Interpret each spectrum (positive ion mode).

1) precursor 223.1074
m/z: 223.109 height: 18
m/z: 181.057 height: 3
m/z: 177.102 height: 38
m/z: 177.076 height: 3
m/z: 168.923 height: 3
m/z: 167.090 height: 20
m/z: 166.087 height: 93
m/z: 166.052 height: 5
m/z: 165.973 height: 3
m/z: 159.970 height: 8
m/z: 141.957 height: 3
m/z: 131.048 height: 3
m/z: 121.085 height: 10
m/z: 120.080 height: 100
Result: Glycyl-L-phenylalanine, C11H14N2O3, [M+H]+, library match (level 2). SMILES c1cccc(CC(NC(=O)CN)C(=O)O)c1. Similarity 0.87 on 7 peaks. Retention time: 124 s.

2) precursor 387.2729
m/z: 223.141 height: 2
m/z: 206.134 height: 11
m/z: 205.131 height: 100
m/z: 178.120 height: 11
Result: Fragment formulas: 205.131 C10H18N2NaO+, 178.120 C9H17NNaO+. Ion formula C20H36N4NaO2+; adduct and structure open. (p = 0.98). Retention time: 229 s.

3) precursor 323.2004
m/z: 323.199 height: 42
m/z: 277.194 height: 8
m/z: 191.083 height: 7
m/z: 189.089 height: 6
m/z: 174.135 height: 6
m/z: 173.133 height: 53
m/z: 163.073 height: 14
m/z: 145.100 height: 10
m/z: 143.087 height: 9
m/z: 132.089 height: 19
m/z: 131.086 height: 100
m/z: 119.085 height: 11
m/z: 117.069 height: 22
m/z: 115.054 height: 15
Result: Ion formula C22H27O2+; adduct and structure open. (p = 0.99). Retention time: 438 s.

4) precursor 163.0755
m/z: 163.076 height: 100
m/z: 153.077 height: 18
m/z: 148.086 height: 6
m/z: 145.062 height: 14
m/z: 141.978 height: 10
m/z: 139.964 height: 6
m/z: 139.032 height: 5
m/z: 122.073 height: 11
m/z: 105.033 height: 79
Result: Likely formula C10H10O2 ([M+H]+, ion C10H11O2+). (p = 0.98). Retention time: 493 s.
Candidates for C10H10O2 [M+H]+, with the chance of each: Benzoylacetone, CC(=O)CC(=O)c1ccccc1 (42%); Allyl benzoate, C=CCOC(=O)c1ccccc1 (11%); 1-(7-methoxycyclohepta-1,3,4,6-tetraen-1-yl)ethanone, COC1=CC=C=CC=C1C(C)=O (6%); something else (41%)

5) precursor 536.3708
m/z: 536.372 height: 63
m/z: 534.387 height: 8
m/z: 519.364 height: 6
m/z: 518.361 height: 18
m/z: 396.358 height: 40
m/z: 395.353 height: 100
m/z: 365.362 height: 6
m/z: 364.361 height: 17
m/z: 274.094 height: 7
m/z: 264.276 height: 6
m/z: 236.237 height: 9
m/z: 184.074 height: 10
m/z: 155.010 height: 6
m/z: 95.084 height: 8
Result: Main product ions: 518.361 C27H53NO6P+, 395.353 C25H47O3+, 236.237 C16H30N+. Ion formula C27H55NO7P+; adduct and structure open. (p = 0.96). Retention time: 579 s.

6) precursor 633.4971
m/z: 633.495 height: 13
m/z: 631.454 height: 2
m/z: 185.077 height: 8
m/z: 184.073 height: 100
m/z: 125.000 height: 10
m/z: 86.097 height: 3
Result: Level 3: SM 29:1;O2 | C34H69N2O6P | [M+H]+. Sum composition; the individual chains are not resolved. Retention time: 601 s.

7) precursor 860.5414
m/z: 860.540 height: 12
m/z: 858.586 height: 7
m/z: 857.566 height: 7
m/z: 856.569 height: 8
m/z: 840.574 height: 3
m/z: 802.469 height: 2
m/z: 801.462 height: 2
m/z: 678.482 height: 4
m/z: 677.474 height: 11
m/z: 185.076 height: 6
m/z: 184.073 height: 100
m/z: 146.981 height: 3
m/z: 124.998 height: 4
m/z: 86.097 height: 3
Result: Ion formula C46H80NNaO10P+; adduct and structure open. Class: Glycerophospholipids. This ion alone may not settle the call. (p = 0.94). Retention time: 616 s.

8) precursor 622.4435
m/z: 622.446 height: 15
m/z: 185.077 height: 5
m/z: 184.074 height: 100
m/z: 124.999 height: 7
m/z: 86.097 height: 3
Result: Ion formula C32H65NO8P+; adduct and structure open. Class: Glycerophospholipids. (p = 0.99). Retention time: 625 s.

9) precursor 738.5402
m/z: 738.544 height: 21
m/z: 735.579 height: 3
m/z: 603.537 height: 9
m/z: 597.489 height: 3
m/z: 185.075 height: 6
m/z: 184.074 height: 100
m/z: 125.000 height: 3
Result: ether phosphatidylcholine; PC O-34:5; C42H76NO7P; [M+H]+. Retention time: 756 s.

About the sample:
Organism or sample type: Homo sapiens
Acquired on: maXis 4G
Preparation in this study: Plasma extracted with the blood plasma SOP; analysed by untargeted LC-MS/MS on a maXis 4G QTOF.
Clinical group: healthy
Material: blood plasma
Dataset: Nobel twin study blood plasma
Repository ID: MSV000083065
